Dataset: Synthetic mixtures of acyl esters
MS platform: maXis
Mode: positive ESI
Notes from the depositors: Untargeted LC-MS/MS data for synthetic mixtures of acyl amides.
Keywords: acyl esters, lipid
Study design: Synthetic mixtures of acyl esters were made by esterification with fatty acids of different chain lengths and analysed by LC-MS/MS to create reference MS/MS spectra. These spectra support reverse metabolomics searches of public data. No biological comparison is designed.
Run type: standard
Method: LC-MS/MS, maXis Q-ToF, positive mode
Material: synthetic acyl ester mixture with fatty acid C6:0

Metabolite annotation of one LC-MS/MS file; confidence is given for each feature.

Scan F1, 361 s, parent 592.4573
Minor (below 10%): [147.117 [C11H15+] 189.164 [C14H21+] 195.138 [C12H19O2+] 243.210 [C18H27+] 275.200 [C18H27O2+] 321.259]
Major (above 10% of base peak): [149.133 [C11H17+] 161.133 [C12H17+] 163.149 175.148 [C13H19+] 201.164 [C15H21+] 215.180 [C16H23+] 269.136 339.270 357.279 [C24H37O2+] 358.283 399.326 [C27H43O2+] 400.329]
Call: C35H62NO6+; most likely C35H58O6 as [M+NH4]+. No structure assigned. Likely class: Steroids and steroid derivatives. Confidence 0.98.

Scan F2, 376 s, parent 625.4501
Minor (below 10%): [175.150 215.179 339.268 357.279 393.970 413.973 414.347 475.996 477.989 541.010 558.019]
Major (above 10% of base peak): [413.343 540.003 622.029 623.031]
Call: Not annotated.

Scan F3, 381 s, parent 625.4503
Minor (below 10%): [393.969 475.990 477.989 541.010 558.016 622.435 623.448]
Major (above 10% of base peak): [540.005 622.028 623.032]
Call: Unassigned.

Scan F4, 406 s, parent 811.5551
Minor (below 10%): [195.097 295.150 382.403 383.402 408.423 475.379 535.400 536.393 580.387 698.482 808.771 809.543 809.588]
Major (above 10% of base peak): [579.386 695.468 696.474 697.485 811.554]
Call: Unassigned.

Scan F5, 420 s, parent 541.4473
Minor (below 10%): [168.147 186.158 224.209]
Major (above 10% of base peak): [149.133 [C11H17+] 150.135 153.127 [C10H17O+] 154.132 167.143 [C11H19O+] 171.139 [C10H19O2+] 185.154 [C11H21O2+] 198.186 205.194 [C15H25+] 219.212 223.206 237.222 [C16H29O+] 241.217 242.220 255.232 [C16H31O2+]]
Call: The ion is C32H61O6+. Likely class: Fatty Acyls. Confidence 0.98.
